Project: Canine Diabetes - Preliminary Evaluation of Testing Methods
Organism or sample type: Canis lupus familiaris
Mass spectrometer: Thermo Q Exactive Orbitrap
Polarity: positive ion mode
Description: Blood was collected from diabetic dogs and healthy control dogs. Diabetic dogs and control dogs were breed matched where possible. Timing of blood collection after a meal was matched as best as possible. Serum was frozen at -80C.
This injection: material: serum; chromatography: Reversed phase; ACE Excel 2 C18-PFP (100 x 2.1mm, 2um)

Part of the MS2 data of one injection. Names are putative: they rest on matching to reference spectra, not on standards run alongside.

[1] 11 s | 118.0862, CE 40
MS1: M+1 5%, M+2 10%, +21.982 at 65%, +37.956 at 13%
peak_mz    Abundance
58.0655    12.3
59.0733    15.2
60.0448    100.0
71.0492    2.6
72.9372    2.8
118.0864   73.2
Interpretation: The ion is C5H12NO2+.
Peak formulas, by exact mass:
m/z 58.0655 C3H8N+ loss of C2H4O2
m/z 60.0448 C2H6NO+ loss of C3H6O
m/z 118.0864 C5H12NO2+ precursor

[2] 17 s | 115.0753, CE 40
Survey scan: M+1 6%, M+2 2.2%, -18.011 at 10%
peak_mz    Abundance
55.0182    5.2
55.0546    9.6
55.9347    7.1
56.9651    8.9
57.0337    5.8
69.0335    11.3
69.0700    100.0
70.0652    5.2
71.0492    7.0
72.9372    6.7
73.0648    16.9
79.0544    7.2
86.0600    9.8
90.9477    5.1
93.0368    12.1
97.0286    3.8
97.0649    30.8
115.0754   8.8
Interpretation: Ion C6H11O2+, likely [M+H]+ of C6H10O2; structure open.
Peak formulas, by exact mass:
m/z 55.0182 C3H3O+ loss of C3H8O
m/z 55.0546 C4H7+ loss of C2H4O2
m/z 57.0337 C3H5O+ loss of C3H6O
m/z 69.0335 C4H5O+ loss of C2H6O
m/z 69.0700 C5H9+ loss of CH2O2
m/z 71.0492 C4H7O+ loss of C2H4O
m/z 73.0648 C4H9O+ loss of C2H2O
m/z 79.0544 C6H7+ loss of 2 H2O
m/z 97.0649 C6H9O+ loss of H2O
m/z 115.0754 C6H11O2+ precursor
Chance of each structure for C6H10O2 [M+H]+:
5-Hexanolide, CC1CCCC(=O)O1 0.08
Caprolactone, O=C1CCCCCO1 0.07
none of these 0.85

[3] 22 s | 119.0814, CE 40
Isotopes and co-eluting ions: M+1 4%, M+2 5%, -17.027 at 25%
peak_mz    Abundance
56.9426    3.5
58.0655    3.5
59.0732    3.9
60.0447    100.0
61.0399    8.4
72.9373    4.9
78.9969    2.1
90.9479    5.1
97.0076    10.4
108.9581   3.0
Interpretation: The ion is C4H11N2O2+.
Peak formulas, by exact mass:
m/z 60.0447 C2H6NO+ loss of C2H5NO

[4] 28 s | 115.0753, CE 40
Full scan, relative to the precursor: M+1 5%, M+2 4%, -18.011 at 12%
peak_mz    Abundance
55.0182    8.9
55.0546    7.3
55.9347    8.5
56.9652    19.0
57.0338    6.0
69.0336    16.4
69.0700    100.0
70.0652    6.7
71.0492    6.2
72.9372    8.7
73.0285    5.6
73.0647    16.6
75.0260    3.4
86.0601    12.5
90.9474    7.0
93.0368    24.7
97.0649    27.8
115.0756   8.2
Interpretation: Ion C6H11O2+, likely [M+H]+ of C6H10O2; structure open. Class: Lactones.
Peak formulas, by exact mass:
m/z 55.0182 C3H3O+ loss of C3H8O
m/z 55.0546 C4H7+ loss of C2H4O2
m/z 57.0338 C3H5O+ loss of C3H6O
m/z 69.0336 C4H5O+ loss of C2H6O
m/z 69.0700 C5H9+ loss of CH2O2
m/z 71.0492 C4H7O+ loss of C2H4O
m/z 73.0285 C3H5O2+ loss of C3H6
m/z 73.0647 C4H9O+ loss of C2H2O
m/z 97.0649 C6H9O+ loss of H2O
m/z 115.0756 C6H11O2+ precursor
Chance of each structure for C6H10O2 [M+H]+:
5-Hexanolide, CC1CCCC(=O)O1 0.08
Caprolactone, O=C1CCCCCO1 0.07
none of these 0.85

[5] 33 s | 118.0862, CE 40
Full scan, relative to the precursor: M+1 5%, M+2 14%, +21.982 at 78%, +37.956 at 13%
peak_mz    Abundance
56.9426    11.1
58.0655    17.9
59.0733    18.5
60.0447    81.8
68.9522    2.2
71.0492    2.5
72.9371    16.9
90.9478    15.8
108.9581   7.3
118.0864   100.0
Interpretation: The ion is C5H12NO2+.
Peak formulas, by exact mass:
m/z 58.0655 C3H8N+ loss of C2H4O2
m/z 60.0447 C2H6NO+ loss of C3H6O
m/z 118.0864 C5H12NO2+ precursor

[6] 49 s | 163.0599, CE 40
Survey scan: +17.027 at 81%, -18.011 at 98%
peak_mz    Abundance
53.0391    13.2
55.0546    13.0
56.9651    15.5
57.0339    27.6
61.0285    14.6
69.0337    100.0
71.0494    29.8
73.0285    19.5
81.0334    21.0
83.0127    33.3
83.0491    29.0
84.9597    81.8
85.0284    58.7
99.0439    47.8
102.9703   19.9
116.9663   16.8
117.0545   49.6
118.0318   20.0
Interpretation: The ion is C6H11O5+.
Peak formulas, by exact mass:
m/z 53.0391 C4H5+ loss of C2H6O5
m/z 55.0546 C4H7+ loss of C2H4O5
m/z 57.0339 C3H5O+ loss of C3H6O4
m/z 61.0285 C2H5O2+ loss of C4H6O3
m/z 69.0337 C4H5O+ loss of C2H6O4
m/z 71.0494 C4H7O+ loss of C2H4O4
m/z 73.0285 C3H5O2+ loss of C3H6O3
m/z 81.0334 C5H5O+ loss of CH6O4
m/z 83.0127 C4H3O2+ loss of C2H8O3
m/z 83.0491 C5H7O+ loss of CH4O4
m/z 85.0284 C4H5O2+ loss of C2H6O3
m/z 99.0439 C5H7O2+ loss of CH2O2 + H2O
m/z 117.0545 C5H9O3+ loss of CH2O2

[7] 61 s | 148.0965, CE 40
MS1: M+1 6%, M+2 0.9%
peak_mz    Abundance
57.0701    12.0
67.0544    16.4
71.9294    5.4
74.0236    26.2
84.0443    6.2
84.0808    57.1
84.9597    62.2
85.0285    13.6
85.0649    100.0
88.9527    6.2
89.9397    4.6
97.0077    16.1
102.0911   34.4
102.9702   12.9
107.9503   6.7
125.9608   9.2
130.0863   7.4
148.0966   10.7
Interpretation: The ion is C6H14NO3+.
Peak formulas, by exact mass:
m/z 57.0701 C4H9+ loss of C2H5NO3
m/z 67.0544 C5H7+ loss of CH7NO3
m/z 74.0236 C2H4NO2+ loss of C4H10O
m/z 84.0443 C4H6NO+ loss of C2H8O2
m/z 84.0808 C5H10N+ loss of CH2O2 + H2O
m/z 85.0285 C4H5O2+ loss of C2H9NO
m/z 85.0649 C5H9O+ loss of CH5NO2
m/z 102.0911 C5H12NO+ loss of CH2O2
m/z 130.0863 C6H12NO2+ loss of H2O
m/z 148.0966 C6H14NO3+ precursor

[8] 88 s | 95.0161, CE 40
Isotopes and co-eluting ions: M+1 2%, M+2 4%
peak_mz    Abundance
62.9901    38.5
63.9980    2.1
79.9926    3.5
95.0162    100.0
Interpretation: The ion is C2H7O2S+.
Peak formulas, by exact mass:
m/z 62.9901 CH3OS+ loss of CH4O
m/z 95.0162 C2H7O2S+ precursor

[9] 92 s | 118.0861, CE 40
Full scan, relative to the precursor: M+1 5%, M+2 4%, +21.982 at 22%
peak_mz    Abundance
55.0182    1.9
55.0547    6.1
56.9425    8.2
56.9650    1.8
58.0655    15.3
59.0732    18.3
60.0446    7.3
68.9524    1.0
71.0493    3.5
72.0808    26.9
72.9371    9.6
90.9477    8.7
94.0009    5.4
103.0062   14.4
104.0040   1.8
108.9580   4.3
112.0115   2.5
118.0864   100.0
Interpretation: The ion is C5H12NO2+.
Peak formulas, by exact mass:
m/z 55.0182 C3H3O+ loss of C2H9NO
m/z 55.0547 C4H7+ loss of CH5NO2
m/z 58.0655 C3H8N+ loss of C2H4O2
m/z 60.0446 C2H6NO+ loss of C3H6O
m/z 71.0493 C4H7O+ loss of CH5NO
m/z 72.0808 C4H10N+ loss of CH2O2
m/z 118.0864 C5H12NO2+ precursor

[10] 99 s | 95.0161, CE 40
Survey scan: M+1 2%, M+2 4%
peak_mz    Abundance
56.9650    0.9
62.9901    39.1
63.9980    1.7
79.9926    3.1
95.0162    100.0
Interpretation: The ion is C2H7O2S+.
Peak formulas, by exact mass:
m/z 62.9901 CH3OS+ loss of CH4O
m/z 95.0162 C2H7O2S+ precursor

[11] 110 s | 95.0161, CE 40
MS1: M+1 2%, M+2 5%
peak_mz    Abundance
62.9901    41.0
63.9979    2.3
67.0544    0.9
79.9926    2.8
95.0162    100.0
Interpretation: The ion is C2H7O2S+.
Peak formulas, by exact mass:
m/z 62.9901 CH3OS+ loss of CH4O
m/z 95.0162 C2H7O2S+ precursor

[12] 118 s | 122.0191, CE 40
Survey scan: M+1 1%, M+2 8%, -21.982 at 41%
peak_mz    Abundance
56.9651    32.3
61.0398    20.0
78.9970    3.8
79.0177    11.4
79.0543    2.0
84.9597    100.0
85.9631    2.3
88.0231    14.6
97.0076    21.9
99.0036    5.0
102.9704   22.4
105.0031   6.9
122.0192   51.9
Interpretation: Not annotated.

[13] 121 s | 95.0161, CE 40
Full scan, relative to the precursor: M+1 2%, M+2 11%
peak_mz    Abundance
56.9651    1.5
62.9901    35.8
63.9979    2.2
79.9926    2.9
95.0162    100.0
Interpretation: The ion is C2H7O2S+.
Peak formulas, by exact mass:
m/z 62.9901 CH3OS+ loss of CH4O
m/z 95.0162 C2H7O2S+ precursor

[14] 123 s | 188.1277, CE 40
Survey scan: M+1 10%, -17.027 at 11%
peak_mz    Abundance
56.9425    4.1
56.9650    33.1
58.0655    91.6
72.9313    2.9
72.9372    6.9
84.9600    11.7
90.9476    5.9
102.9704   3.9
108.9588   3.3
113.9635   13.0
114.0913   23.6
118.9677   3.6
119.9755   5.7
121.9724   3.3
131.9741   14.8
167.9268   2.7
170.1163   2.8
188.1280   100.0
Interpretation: The ion is C9H18NO3+.
Peak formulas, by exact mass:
m/z 58.0655 C3H8N+ loss of C6H10O3
m/z 114.0913 C6H12NO+ loss of C3H6O2
m/z 188.1280 C9H18NO3+ precursor
Chance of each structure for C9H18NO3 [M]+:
(4,4-dimethylmorpholin-4-ium-2-yl) propanoate, CCC(=O)OC1C[N+](C)(C)CCO1 0.12
none of these 0.88

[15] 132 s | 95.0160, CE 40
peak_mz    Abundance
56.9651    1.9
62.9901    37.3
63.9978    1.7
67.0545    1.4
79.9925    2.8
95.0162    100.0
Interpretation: The ion is C2H7O2S+.
Peak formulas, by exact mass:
m/z 62.9901 CH3OS+ loss of CH4O
m/z 95.0162 C2H7O2S+ precursor

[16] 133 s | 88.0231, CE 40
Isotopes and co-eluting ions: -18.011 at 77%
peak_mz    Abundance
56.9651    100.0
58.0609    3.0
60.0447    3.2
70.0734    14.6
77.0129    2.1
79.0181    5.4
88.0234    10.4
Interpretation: No annotation.

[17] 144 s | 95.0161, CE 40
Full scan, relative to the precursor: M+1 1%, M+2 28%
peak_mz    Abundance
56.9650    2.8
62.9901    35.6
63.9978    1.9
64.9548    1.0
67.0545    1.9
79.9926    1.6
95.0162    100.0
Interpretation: The ion is C2H7O2S+.
Peak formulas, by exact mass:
m/z 62.9901 CH3OS+ loss of CH4O
m/z 95.0162 C2H7O2S+ precursor

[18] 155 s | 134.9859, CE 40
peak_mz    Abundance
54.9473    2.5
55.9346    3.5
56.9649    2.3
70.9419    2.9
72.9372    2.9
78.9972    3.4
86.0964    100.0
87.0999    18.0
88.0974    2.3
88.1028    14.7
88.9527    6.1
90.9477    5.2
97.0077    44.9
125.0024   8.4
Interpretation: Unassigned.

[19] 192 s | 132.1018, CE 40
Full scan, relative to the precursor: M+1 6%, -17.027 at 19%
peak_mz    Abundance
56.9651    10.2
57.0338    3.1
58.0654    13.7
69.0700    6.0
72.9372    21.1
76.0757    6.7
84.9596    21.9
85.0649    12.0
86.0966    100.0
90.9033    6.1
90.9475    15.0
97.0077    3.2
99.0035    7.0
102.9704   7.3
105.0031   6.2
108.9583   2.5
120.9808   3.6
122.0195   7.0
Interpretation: The ion is C6H14NO2+. Class: Carboxylic acids and derivatives.
Peak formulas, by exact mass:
m/z 58.0654 C3H8N+ loss of C3H6O2
m/z 69.0700 C5H9+ loss of CH5NO2
m/z 76.0757 C3H10NO+ loss of C3H4O
m/z 85.0649 C5H9O+ loss of CH5NO
m/z 86.0966 C5H12N+ loss of CH2O2
Chance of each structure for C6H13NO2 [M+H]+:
Isoleucine, CCC(C)C(N)C(=O)O 0.10
Leucine, CC(C)CC(N)C(=O)O 0.07
Norleucine, CCCCC(N)C(=O)O 0.03
none of these 0.80

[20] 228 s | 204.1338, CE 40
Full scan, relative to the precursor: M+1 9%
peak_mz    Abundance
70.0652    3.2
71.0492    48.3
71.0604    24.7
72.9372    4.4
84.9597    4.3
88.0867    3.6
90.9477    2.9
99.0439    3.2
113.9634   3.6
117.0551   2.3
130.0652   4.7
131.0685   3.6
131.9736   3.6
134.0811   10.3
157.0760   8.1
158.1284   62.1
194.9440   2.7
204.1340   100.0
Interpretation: Ion C8H18N3O3+, likely [M+H]+ of C8H17N3O3; structure open. Class: Carboxylic acids and derivatives.
Peak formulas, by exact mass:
m/z 70.0652 C4H8N+ loss of C4H10N2O3
m/z 71.0492 C4H7O+ loss of C4H11N3O2
m/z 71.0604 C3H7N2+ loss of C5H11NO3
m/z 88.0867 C3H10N3+ loss of C5H8O3
m/z 99.0439 C5H7O2+ loss of C3H11N3O
m/z 134.0811 C5H12NO3+ loss of C3H6N2
m/z 158.1284 C7H16N3O+ loss of CH2O2
m/z 204.1340 C8H18N3O3+ precursor

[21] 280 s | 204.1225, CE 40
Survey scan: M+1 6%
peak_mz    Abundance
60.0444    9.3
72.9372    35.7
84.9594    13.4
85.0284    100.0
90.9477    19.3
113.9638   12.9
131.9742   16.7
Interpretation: The ion is C9H18NO4+.
Peak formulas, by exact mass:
m/z 60.0444 C2H6NO+ loss of C7H12O3
m/z 85.0284 C4H5O2+ loss of C5H13NO2

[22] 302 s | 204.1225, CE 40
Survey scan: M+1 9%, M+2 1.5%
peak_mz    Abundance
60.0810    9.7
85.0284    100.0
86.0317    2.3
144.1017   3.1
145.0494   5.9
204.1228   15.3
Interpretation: [M]+, C9H18NO4, CC(=O)OC(CC(=O)O)C[N+](C)(C)C, Acetylcarnitine [level 2] Lipid shorthand: CAR 2:0. Belongs to Lipids and lipid-like molecules / Fatty Acyls.
Peak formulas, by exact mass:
m/z 60.0810 C3H10N+ protonated trimethylamine
m/z 85.0284 C4H5O2+ acylcarnitine marker
m/z 144.1017 C7H14NO2+ loss of C2H4O2
m/z 145.0494 C6H9O4+ from *CC(CC(=O)O)OC(C)=O
m/z 204.1228 C9H18NO4+ precursor

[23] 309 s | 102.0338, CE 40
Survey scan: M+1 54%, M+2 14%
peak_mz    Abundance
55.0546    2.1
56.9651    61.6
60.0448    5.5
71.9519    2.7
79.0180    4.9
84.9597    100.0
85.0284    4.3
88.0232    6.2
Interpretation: Not annotated.

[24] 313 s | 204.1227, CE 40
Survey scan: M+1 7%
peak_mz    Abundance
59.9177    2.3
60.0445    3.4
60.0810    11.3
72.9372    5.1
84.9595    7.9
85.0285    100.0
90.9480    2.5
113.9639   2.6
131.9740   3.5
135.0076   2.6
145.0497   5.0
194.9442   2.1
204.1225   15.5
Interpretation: The ion is C9H18NO4+. Class: Carboxylic acids and derivatives.
Peak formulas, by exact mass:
m/z 60.0810 C3H10N+ loss of C6H8O4
m/z 85.0285 C4H5O2+ loss of C5H13NO2
m/z 145.0497 C6H9O4+ loss of C3H9N
m/z 204.1225 C9H18NO4+ precursor

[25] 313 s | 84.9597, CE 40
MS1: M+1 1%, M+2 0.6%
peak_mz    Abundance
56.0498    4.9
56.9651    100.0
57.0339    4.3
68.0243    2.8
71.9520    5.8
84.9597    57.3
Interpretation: No annotation.

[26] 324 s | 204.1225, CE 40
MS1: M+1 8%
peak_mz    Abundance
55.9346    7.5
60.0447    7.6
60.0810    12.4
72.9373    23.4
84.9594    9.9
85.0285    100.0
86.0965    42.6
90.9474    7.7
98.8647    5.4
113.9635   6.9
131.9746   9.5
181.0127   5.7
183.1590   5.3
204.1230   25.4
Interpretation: The ion is C9H18NO4+.
Peak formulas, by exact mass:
m/z 60.0447 C2H6NO+ loss of C7H12O3
m/z 60.0810 C3H10N+ loss of C6H8O4
m/z 85.0285 C4H5O2+ loss of C5H13NO2
m/z 86.0965 C5H12N+ loss of C4H6O4
m/z 204.1230 C9H18NO4+ precursor

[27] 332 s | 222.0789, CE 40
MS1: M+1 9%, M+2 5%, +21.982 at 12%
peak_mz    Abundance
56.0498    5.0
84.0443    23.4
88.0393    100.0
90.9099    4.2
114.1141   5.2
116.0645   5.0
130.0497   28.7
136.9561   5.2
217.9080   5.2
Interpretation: Ion C8H16NO4S+, likely [M+H]+ of C8H15NO4S; structure open. Class: Carboxylic acids and derivatives.
Peak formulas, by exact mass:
m/z 56.0498 C3H6N+ loss of C5H10O4S
m/z 84.0443 C4H6NO+ loss of C4H10O3S
m/z 88.0393 C3H6NO2+ loss of C5H10O2S
m/z 130.0497 C5H8NO3+ loss of C3H8OS
Chance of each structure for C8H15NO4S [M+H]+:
N-Acetyl-S- (3-hydroxypropyl)-cysteine, CC(=O)NC(CSCCCO)C(=O)O 0.30
N-Acetyl-S-(2-hydroxypropyl)-cysteine, CC(=O)NC(CSCC(C)O)C(=O)O 0.30
none of these 0.40

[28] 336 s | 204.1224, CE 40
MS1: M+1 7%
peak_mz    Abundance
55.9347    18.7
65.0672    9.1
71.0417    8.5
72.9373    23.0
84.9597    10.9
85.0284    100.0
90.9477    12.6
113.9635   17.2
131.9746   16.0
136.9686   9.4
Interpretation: The ion is C9H18NO4+.
Peak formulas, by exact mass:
m/z 85.0284 C4H5O2+ loss of C5H13NO2

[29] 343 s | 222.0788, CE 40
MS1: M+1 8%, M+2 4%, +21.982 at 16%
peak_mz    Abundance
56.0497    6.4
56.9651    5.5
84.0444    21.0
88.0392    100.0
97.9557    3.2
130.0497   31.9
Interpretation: Ion C8H16NO4S+, likely [M+H]+ of C8H15NO4S; structure open. Class: Carboxylic acids and derivatives.
Peak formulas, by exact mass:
m/z 56.0497 C3H6N+ loss of C5H10O4S
m/z 84.0444 C4H6NO+ loss of C4H10O3S
m/z 88.0392 C3H6NO2+ loss of C5H10O2S
m/z 130.0497 C5H8NO3+ loss of C3H8OS
Chance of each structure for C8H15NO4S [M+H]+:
N-Acetyl-S- (3-hydroxypropyl)-cysteine, CC(=O)NC(CSCCCO)C(=O)O 0.30
N-Acetyl-S-(2-hydroxypropyl)-cysteine, CC(=O)NC(CSCC(C)O)C(=O)O 0.30
none of these 0.40
